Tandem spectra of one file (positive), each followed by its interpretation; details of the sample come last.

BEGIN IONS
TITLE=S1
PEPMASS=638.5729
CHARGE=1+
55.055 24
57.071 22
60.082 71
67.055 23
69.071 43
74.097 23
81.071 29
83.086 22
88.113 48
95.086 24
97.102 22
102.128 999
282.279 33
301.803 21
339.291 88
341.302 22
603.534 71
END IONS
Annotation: Ion formula C39H76NO5+; adduct and structure open. Class: Glycerolipids. Confidence 1.00. Elutes at 12.6 min. Collision energy 40.
Fragment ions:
- 339.291 C21H39O3+
- 69.071 C5H9+

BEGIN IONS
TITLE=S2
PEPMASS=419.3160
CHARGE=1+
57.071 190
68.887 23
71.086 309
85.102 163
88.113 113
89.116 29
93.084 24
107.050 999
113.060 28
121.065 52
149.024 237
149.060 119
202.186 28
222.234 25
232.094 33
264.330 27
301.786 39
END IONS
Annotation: Ion C26H43O4+, likely [M+H]+ of C26H42O4; structure open. Confidence 0.96. Elutes at 12.6 min. Collision energy 40.
Fragment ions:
- 149.060 C9H9O2+
- 149.024 C8H5O3+
- 121.065 C8H9O+
- 107.050 C7H7O+
- 85.102 C6H13+
- 71.086 C5H11+
- 57.071 C4H9+

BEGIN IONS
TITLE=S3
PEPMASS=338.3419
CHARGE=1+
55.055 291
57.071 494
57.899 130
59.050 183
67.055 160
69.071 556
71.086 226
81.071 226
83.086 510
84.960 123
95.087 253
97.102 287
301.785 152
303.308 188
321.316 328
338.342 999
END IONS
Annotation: Ion formula C22H44NO+; adduct and structure open. Confidence 1.00. Elutes at 12.6 min. Collision energy 40.
Fragment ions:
- 338.342 precursor
- 97.102 C7H13+
- 95.087 C7H11+
- 83.086 C6H11+
- 81.071 C6H9+
- 71.086 C5H11+
- 69.071 C5H9+
- 67.055 C5H7+
- 59.050 C3H7O+
- 57.071 C4H9+
- 55.055 C4H7+

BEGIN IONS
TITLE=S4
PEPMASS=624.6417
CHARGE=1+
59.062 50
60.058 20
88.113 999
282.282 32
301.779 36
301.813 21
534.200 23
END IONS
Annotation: No confident match or formula. Elutes at 12.6 min. Collision energy 40.

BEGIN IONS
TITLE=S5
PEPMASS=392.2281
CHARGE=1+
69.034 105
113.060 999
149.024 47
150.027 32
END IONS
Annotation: Ion C18H34NO8+, likely [M+NH4]+ of C18H30O8; structure open. Confidence 0.98. Elutes at 12.6 min. Collision energy 40.
Structure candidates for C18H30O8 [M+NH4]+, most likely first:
- 0.53 C=C(C)C(=O)OCCOCCOCCOCCOCCOC(=O)C(=C)C
- 0.47 none of these
Fragment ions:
- 149.024 C8H5O3+
- 113.060 C6H9O2+
- 69.034 C4H5O+

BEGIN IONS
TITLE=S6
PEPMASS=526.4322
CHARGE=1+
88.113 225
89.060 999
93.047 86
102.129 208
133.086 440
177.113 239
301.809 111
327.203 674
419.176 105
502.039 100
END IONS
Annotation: Ion formula C27H60NO8+; adduct and structure open. Class: Organooxygen compounds. Confidence 0.99. Elutes at 12.6 min. Collision energy 40.
Fragment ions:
- 327.203 C14H31O8+ (C13H29N lost)

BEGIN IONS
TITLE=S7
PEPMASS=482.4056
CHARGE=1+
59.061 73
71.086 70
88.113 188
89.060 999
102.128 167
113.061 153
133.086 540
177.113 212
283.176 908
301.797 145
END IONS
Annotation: Ion C25H56NO7+, likely [M+NH4]+ of C25H52O7; structure open. Class: Organooxygen compounds. Confidence 0.92. Elutes at 12.6 min. Collision energy 40.
Structure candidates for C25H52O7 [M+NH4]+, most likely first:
- 0.28 CCCCCCCCCCCCCOCCOCCOCCOCCOCCOCCO
- 0.06 CCCCCCCCCCCC(C)OCCOCCOCCOCCOCCOCCO (in silico)
- 0.66 none of these
Fragment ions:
- 113.061 C6H9O2+
- 71.086 C5H11+

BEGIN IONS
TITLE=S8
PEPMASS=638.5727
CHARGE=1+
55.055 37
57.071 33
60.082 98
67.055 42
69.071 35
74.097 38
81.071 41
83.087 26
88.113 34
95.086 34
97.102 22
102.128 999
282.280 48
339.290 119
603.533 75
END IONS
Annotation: Ion formula C39H76NO5+; adduct and structure open. Class: Glycerolipids. Confidence 1.00. Elutes at 12.6 min. Collision energy 40.
Fragment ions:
- 81.071 C6H9+
- 67.055 C5H7+

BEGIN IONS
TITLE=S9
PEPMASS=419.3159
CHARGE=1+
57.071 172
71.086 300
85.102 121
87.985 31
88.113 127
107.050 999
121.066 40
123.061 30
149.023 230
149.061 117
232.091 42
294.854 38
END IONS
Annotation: Ion C26H43O4+, likely [M+H]+ of C26H42O4; structure open. Confidence 0.97. Elutes at 12.7 min. Collision energy 40.
Fragment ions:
- 149.061 C9H9O2+
- 149.023 C8H5O3+
- 107.050 C7H7O+
- 85.102 C6H13+
- 71.086 C5H11+
- 57.071 C4H9+

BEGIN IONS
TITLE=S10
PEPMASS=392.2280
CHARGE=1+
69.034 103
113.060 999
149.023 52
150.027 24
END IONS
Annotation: Ion C18H34NO8+, likely [M+NH4]+ of C18H30O8; structure open. Confidence 0.98. Elutes at 12.7 min. Collision energy 40.
Structure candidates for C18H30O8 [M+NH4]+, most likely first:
- 0.53 C=C(C)C(=O)OCCOCCOCCOCCOCCOC(=O)C(=C)C
- 0.47 none of these
Fragment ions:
- 149.023 C8H5O3+
- 113.060 C6H9O2+
- 69.034 C4H5O+

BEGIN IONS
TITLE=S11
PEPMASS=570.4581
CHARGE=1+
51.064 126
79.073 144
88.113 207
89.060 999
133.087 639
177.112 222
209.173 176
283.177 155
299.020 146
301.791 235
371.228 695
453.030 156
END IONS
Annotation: Ion formula C29H64NO9+; adduct and structure open. Class: Organooxygen compounds. Confidence 0.97. Elutes at 12.7 min. Collision energy 40.
Fragment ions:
- 283.177 C12H27O7+
- 177.112 C8H17O4+
- 133.087 C6H13O3+
- 89.060 C4H9O2+

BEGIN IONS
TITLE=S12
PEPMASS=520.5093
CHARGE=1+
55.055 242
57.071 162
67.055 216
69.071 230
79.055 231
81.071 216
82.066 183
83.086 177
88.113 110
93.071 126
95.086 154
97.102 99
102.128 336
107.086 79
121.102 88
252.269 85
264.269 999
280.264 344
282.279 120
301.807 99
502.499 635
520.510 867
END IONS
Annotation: Cer 18:1;O2/16:0, C34H67NO3, [M+H-H2O]+; ceramide by its class-specific fragments. Elutes at 12.7 min. Collision energy 40.
Fragment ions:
- 520.510 precursor
- 121.102 C9H13+
- 107.086 C8H11+
- 102.128 C6H16N+
- 97.102 C7H13+
- 95.086 C7H11+
- 93.071 C7H9+
- 88.113 C5H14N+
- 83.086 C6H11+
- 82.066 C5H8N+
- 81.071 C6H9+
- 79.055 C6H7+
- 69.071 C5H9+
- 67.055 C5H7+
- 57.071 C4H9+
- 55.055 C4H7+

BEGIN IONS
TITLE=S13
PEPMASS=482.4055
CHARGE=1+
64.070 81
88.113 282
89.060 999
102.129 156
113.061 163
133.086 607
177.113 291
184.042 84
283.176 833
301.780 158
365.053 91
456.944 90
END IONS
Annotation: Ion formula C25H56NO7+; adduct and structure open. Class: Organooxygen compounds. Confidence 0.98. Elutes at 12.7 min. Collision energy 40.
Fragment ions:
- 113.061 C6H9O2+

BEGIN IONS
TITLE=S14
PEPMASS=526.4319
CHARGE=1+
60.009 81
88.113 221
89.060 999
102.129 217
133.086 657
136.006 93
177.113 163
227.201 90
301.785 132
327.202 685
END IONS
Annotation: Ion formula C27H60NO8+; adduct and structure open. Class: Organooxygen compounds. Confidence 0.94. Elutes at 12.7 min. Collision energy 40.

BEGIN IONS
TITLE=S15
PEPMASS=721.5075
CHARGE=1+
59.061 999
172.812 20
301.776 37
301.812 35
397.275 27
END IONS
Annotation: No annotation. Elutes at 12.7 min. Collision energy 40.

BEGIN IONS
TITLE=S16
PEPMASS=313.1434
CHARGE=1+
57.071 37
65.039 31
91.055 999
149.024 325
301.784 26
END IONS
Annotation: Benzyl butyl phthalate, CCCCOC(=O)c1ccccc1C(=O)OCc1ccccc1 or a close isomer (C19H20O4, [M+H]+). Class: Benzene and substituted derivatives. Confidence 0.97. Elutes at 12.7 min. Collision energy 40.
Structure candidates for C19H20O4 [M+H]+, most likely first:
- 0.43 Benzyl butyl phthalate, CCCCOC(=O)c1ccccc1C(=O)OCc1ccccc1
- 0.57 none of these
Fragment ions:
- 149.024 C8H5O3+ (C11H16O lost)
- 91.055 C7H7+

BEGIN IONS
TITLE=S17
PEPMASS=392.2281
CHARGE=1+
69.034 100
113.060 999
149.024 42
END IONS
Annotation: Ion C18H34NO8+, likely [M+NH4]+ of C18H30O8; structure open. Confidence 0.98. Elutes at 12.7 min. Collision energy 40.
Structure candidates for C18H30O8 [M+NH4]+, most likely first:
- 0.53 C=C(C)C(=O)OCCOCCOCCOCCOCCOC(=O)C(=C)C
- 0.47 none of these
Fragment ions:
- 149.024 C8H5O3+
- 113.060 C6H9O2+
- 69.034 C4H5O+

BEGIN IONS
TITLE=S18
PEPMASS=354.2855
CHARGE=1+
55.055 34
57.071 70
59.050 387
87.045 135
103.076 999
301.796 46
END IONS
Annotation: Ion C17H40NO6+, likely [M+NH4]+ of C17H36O6; structure open. Class: Organooxygen compounds. Confidence 0.94. Elutes at 12.8 min. Collision energy 40.
Structure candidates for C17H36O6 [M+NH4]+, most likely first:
- 0.25 CCCCOCCOCCOCOCCOCCOCCCC
- 0.75 none of these
Fragment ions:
- 103.076 C5H11O2+
- 87.045 C4H7O2+
- 59.050 C3H7O+
- 57.071 C4H9+

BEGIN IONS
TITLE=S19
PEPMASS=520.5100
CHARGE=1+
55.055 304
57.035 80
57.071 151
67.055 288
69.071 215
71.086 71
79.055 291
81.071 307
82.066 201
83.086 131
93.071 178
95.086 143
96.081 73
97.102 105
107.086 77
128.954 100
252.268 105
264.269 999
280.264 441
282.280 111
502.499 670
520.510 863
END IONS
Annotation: Head-group and chain ions give ceramide: Cer 18:1;O2/16:0, C34H67NO3, [M+H-H2O]+. Elutes at 12.8 min. Collision energy 40.
Fragment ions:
- 520.510 precursor
- 107.086 C8H11+
- 97.102 C7H13+
- 96.081 C6H10N+
- 95.086 C7H11+
- 93.071 C7H9+
- 83.086 C6H11+
- 82.066 C5H8N+
- 81.071 C6H9+
- 79.055 C6H7+
- 71.086 C5H11+
- 69.071 C5H9+
- 67.055 C5H7+
- 57.071 C4H9+
- 57.035 C3H5O+
- 55.055 C4H7+

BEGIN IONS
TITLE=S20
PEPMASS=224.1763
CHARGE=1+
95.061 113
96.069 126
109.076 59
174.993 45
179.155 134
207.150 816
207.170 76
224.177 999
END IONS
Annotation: Ion formula C12H22N3O+; adduct and structure open. Confidence 0.96. Elutes at 12.8 min. Collision energy 40.
Fragment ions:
- 224.177 precursor
- 207.150 C12H19N2O+ (NH3 lost)
- 179.155 C11H19N2+ (CH3NO lost)
- 109.076 C6H9N2+ (C6H13NO lost)
- 95.061 C5H7N2+ (C7H15NO lost)

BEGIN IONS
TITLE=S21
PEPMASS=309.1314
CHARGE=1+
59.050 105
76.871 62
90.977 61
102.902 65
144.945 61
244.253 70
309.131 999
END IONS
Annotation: Unknown. Elutes at 12.8 min. Collision energy 40.

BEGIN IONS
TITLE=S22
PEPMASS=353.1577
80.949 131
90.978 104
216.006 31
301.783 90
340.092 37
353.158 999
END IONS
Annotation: Not annotated. Elutes at 12.8 min. Collision energy 40.

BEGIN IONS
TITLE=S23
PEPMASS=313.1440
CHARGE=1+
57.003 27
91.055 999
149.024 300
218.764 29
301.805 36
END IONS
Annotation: Benzyl butyl phthalate, CCCCOC(=O)c1ccccc1C(=O)OCc1ccccc1 or a close isomer (C19H20O4, [M+H]+). Class: Benzene and substituted derivatives. Confidence 0.90. Elutes at 12.8 min. Collision energy 40.
Structure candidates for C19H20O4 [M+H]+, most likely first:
- 0.90 Benzyl butyl phthalate, CCCCOC(=O)c1ccccc1C(=O)OCc1ccccc1
- 0.10 none of these
Fragment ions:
- 149.024 C8H5O3+ (C11H16O lost)
- 91.055 C7H7+

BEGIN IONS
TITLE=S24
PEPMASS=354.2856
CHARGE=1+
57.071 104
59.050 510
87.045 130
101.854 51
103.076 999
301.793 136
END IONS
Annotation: Ion C17H40NO6+, likely [M+NH4]+ of C17H36O6; structure open. Class: Organooxygen compounds. Confidence 0.93. Elutes at 12.8 min. Collision energy 40.
Structure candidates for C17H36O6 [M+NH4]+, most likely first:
- 0.24 CCCCOCCOCCOCOCCOCCOCCCC
- 0.76 none of these
Fragment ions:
- 103.076 C5H11O2+
- 87.045 C4H7O2+
- 59.050 C3H7O+
- 57.071 C4H9+

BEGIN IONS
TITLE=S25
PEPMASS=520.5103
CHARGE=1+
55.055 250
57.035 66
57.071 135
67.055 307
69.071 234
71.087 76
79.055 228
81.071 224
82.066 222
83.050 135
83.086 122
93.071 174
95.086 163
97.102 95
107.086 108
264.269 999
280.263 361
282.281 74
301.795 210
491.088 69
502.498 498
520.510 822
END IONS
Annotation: Lipid: Cer 18:1;O2/16:0 (C34H67NO3, [M+H-H2O]+). Double-bond positions are not determined. Elutes at 12.8 min. Collision energy 40.
Fragment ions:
- 520.510 precursor
- 282.281 C18H36NO+
- 107.086 C8H11+
- 97.102 C7H13+
- 95.086 C7H11+
- 93.071 C7H9+
- 83.086 C6H11+
- 83.050 C5H7O+
- 82.066 C5H8N+
- 81.071 C6H9+
- 79.055 C6H7+
- 71.087 C5H11+
- 69.071 C5H9+
- 67.055 C5H7+
- 57.071 C4H9+
- 57.035 C3H5O+
- 55.055 C4H7+

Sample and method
Organism or sample type: Homo sapiens; Rickettsia parkeri
Acquired on: Thermo Q Exactive HF hybrid Orbitrap
Treatment: Rickettsia parkeri infection
Material: A549 cells
Strain: A549
Time: 4 days
Project: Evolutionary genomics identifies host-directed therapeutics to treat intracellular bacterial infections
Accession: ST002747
